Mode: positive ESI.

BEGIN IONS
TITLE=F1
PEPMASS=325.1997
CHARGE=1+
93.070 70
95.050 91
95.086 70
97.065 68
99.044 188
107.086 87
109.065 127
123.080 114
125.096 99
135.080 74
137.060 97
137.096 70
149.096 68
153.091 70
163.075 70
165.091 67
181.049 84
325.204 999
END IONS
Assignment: Not annotated. Elutes at 2.8 min.

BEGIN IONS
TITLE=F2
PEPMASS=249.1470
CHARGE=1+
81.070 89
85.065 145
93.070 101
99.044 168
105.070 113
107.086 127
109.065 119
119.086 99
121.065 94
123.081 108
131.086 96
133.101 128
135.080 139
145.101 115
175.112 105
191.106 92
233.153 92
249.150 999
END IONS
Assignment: Not annotated. Elutes at 3.2 min.

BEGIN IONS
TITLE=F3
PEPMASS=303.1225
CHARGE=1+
137.060 999 C8H9O2+
138.063 110
151.039 73 C8H7O3+
END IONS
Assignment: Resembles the [M+H]+ spectrum of 5-[6-(3-hydroxy-4-methoxyphenyl)-1,3,3a,4,6,6a-hexahydrofuro[3,4-c]furan-3-yl]-2-methoxyphenol (COc1ccc(C2OCC3C(c4ccc(OC)c(O)c4)OCC23)cc1O, m/z 359.1489); the precursor differs by -C3H4O. That gives C17H18O5 ([M+H]+). Elutes at 1.7 min.

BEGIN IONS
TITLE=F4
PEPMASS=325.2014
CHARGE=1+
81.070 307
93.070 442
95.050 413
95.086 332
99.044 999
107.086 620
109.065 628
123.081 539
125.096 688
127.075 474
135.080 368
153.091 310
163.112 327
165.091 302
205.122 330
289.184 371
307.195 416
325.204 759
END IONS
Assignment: Not annotated. Elutes at 3.1 min.

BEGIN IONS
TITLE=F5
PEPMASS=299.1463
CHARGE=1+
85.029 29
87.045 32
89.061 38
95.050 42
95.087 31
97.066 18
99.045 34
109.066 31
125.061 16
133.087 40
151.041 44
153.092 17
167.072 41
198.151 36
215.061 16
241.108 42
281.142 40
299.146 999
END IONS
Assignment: Unassigned. Elutes at 0.8 min.

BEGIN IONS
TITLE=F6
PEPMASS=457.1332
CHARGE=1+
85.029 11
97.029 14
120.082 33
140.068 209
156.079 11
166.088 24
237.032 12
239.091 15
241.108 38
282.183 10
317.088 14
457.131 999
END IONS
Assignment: Unknown. Elutes at 0.6 min.

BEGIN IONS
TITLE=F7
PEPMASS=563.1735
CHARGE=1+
87.044 34 C4H7O2+
89.060 313 C4H9O2+
133.086 218 C6H13O3+
145.088 26
167.070 90 C9H11O3+
177.112 71 C8H17O4+
181.049 45 C9H9O4+
189.052 34 C9H10NaO3+
220.070 115 C10H13NaO4+•
221.077 78 C10H14NaO4+
265.108 22
265.141 31 C13H22NaO4+
307.156 22
321.131 31 C15H22NaO6+
323.146 61 C15H24NaO6+
365.083 76 C15H18NaO9+
547.331 38
563.173 999 C25H32NaO13+ precursor
END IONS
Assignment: C25H32NaO13+; most likely C25H32O13 as [M+Na]+. No structure assigned. Likely class: Tannins. Elutes at 2.5 min.

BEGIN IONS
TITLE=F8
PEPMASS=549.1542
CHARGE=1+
85.029 30 C4H5O2+
87.045 57
89.060 127 C4H9O2+
124.039 70
133.086 114 C6H13O3+
151.039 29 C8H7O3+
163.039 32 C9H7O3+
167.070 47 C9H11O3+
181.049 149 C9H9O4+
182.053 28
206.059 74
207.063 78 C9H12NaO4+
249.112 45 C14H17O4+
268.081 79
307.157 30
320.101 39 C18H17NaO4+•
365.083 108 C15H18NaO9+
549.157 999 C24H30NaO13+ precursor
END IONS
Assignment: C24H30NaO13+; most likely C24H30O13 as [M+Na]+. No structure assigned. Likely class: Tannins. Elutes at 2.4 min.
Possible structures for C24H30O13 [M+Na]+ (probability): COc1cc(C(=O)OCC2OC(Oc3c(OC)cc(CO)cc3OC)C(O)C(O)C2O)cc(OC)c1O (in silico) (0.18); COc1cc(C(=O)OCC2OC(Oc3cc(OC)c(OC)c(OC)c3)C(O)C(O)C2O)cc(OC)c1O (0.04); none of these (0.78)

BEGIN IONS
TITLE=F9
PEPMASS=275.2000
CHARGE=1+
81.070 256 C6H9+
93.070 336 C7H9+
95.086 464 C7H11+
107.086 445 C8H11+
109.065 317 C7H9O+
109.101 265 C8H13+
119.086 297 C9H11+
121.101 505 C9H13+
133.101 356 C10H13+
135.080 264
147.117 317 C11H15+
149.096 306 C10H13O+
149.132 284 C11H17+
151.039 569
159.117 264 C12H15+
176.047 633
189.127 999 C13H17O+ loss of C5H10O
247.133 268
END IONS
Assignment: Composition C18H27O2+; not identified further. Elutes at 3.3 min.

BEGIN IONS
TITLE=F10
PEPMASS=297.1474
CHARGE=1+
99.044 73
105.070 60 C8H9+
107.049 526 C7H7O+
108.053 42
133.065 999 C9H9O+
134.068 111
177.091 52
191.106 66
237.090 93
279.137 83 C19H19O2+ loss of H2O
297.144 45
END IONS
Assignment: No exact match. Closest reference: Enterolactone, O=C1OCC(Cc2cccc(O)c2)C1Cc1cccc(O)c1 ([M+H-H2O]+ 281.1172), shifted by +16.0313 (+CH4). That gives C19H21O3+. The scaffold is a hypothesis. Elutes at 2.9 min.

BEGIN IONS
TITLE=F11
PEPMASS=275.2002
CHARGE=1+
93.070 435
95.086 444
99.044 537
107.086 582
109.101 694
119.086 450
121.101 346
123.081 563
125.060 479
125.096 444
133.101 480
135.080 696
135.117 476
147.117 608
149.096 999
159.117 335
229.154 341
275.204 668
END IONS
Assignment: Not annotated. Elutes at 3.0 min.

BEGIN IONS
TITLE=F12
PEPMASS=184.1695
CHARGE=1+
107.086 10 C8H11+ loss of C3H11NO
109.101 18 C8H13+ loss of C3H9NO
121.101 8 C9H13+ loss of C2H9NO
125.060 30
127.112 144 C8H15O+ loss of C3H7N
128.115 14
149.096 6
153.054 74
154.062 22
156.139 8 C9H18NO+ loss of C2H4
167.106 7
184.169 999 C11H22NO+ precursor
END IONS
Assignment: Composition C11H22NO+; not identified further. May be an in-source fragment. Elutes at 2.9 min.

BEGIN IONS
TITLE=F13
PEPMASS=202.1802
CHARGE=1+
76.076 999 C3H10NO+
77.080 42
109.101 43 C8H13+ loss of C3H11NO2
127.112 128 C8H15O+ loss of C3H9NO
184.169 250 C11H22NO+ loss of H2O
185.154 56 C11H21O2+ loss of NH3
202.180 139 C11H24NO2+ precursor
END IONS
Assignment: C11H24NO2+; most likely C11H23NO2 as [M+H]+. No structure assigned. Likely class: Fatty Acyls. Elutes at 3.5 min.
Possible structures for C11H23NO2 [M+H]+ (probability): N-(2-hydroxypropyl)octanamide, CCCCCCCC(=O)NCC(C)O (0.34); none of these (0.66)

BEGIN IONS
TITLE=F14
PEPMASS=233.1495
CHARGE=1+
83.086 85 C6H11+
85.040 466 C3H5N2O+
95.086 121 C7H11+
97.065 51 C6H9O+
98.024 111 C4H4NO2+
103.050 45 C3H7N2O2+
109.101 65 C8H13+
111.081 78 C7H11O+
115.050 158 C4H7N2O2+
137.098 45
139.075 110 C8H11O2+ loss of C2H10N2O2
154.122 354 C9H16NO+ loss of CH5NO3
155.106 82 C9H15O2+ loss of CH6N2O2
155.128 49
157.086 178 C8H13O3+ loss of C2H8N2O
172.133 215 C9H18NO2+ loss of CH3NO2
199.096 140
233.149 999 C10H21N2O4+ precursor
END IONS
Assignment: Composition C10H21N2O4+; not identified further. Elutes at 1.7 min.

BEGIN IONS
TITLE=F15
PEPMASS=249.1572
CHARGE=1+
136.073 999 C6H11NNaO+
137.077 77
END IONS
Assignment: Composition C12H22N2NaO2+; not identified further. Elutes at 1.1 min.

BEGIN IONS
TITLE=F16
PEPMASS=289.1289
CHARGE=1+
111.044 92 C6H7O2+
123.044 399 C7H7O2+
127.039 67 C6H7O3+
131.081 64 C5H11N2O2+
135.044 302 C8H7O2+
139.039 625 C7H7O3+
147.044 77 C9H7O2+
151.039 112 C8H7O3+
159.076 56 C6H11N2O3+
163.041 43
165.055 97 C9H9O3+
176.118 196 C10H14N3+
198.087 72 C8H12N3O3+ loss of C6H5N
207.066 63 C12H7N4+ loss of C2H10O3
212.070 121 C13H10NO2+ loss of CH7N3O
230.081 584 C13H12NO3+ loss of CH5N3
231.088 97 C11H11N4O2+ loss of C3H6O
289.129 999 C14H17N4O3+ precursor
END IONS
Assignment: C14H17N4O3+; most likely C14H16N4O3 as [M+H]+. No structure assigned. Elutes at 0.8 min.

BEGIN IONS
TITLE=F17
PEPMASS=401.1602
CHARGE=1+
93.070 185 C7H9+
95.086 187 C7H11+
99.044 335 C5H7O2+
107.049 234 C7H7O+
107.086 222 C8H11+
111.081 215 C7H11O+
123.044 248 C7H7O2+
123.081 204
125.096 223
167.070 999 C9H11O3+
167.107 183 C10H15O2+
205.086 258 C12H13O3+
217.086 436 C13H13O3+
315.086 596 C17H15O6+ loss of C5H10O
330.109 889 C18H18O6+•
331.115 365
351.123 261 C21H19O5+ loss of CH6O2
383.148 512 C22H23O6+ loss of H2O
END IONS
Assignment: C22H26O8, seen as [M+H-H2O]+; assigned to syringaresinol, COc1cc(C2OCC3C(c4cc(OC)c(O)c(OC)c4)OCC23)cc(OC)c1O. Elutes at 3.5 min.
Possible structures for C22H26O8 [M+H-H2O]+ (probability): syringaresinol, COc1cc(C2OCC3C(c4cc(OC)c(O)c(OC)c4)OCC23)cc(OC)c1O (0.93); none of these (0.07)

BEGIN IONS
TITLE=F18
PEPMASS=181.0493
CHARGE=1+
85.029 60 C4H5O2+ loss of C5H4O2
93.070 41 C7H9+ loss of C2O4
95.049 518 C6H7O+ loss of C3H2O3
97.065 50 C6H9O+ loss of C3O3
99.044 40 C5H7O2+ loss of C4H2O2
110.036 40
121.101 45
123.044 786 C7H7O2+ loss of C2H2O2
123.080 61
125.060 65 C7H9O2+ loss of C2O2
135.080 37
136.075 39
137.060 63 C8H9O2+ loss of CO2
140.047 186 C7H8O3+•
155.070 285
165.091 39
171.065 189
181.049 999 C9H9O4+ precursor
END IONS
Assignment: Composition C9H9O4+; not identified further. May be an in-source fragment. Elutes at 2.4 min.

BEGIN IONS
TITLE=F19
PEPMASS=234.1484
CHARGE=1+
84.081 64 C5H10N+
95.049 21 C6H7O+
99.044 20 C5H7O2+
107.086 19 C8H11+
109.065 22 C7H9O+
125.096 25
137.060 31 C8H9O2+ loss of C6H11N
145.065 20 C10H9O+ loss of C4H11NO
151.075 192 C9H11O2+ loss of C5H9N
171.119 19
173.060 46
174.066 22
175.111 30 C12H15O+ loss of C2H5NO
199.112 81 C14H15O+ loss of H2O + NH3
215.146 19
217.123 42 C14H17O2+ loss of NH3
219.125 63 C13H17NO2+•
234.149 999 C14H20NO2+ precursor
END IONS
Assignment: Composition C14H20NO2+; not identified further. Elutes at 2.2 min.

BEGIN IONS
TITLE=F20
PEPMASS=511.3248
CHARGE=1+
181.049 702 C9H9O4+
182.053 77
267.156 999 C13H24NaO4+
268.160 170
END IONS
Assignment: Composition C26H48NaO8+; not identified further. Elutes at 2.6 min.

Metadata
Source given for the study: drinking fountain
MS platform: Q Exactive
Preparation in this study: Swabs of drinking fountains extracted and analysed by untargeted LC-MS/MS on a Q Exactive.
Material: drinking fountain swab
Setting: public drinking fountain
Data set: Wide MS Course Human Habitat Group 5
Keywords: Metabolomics, Meta-metabolimcs
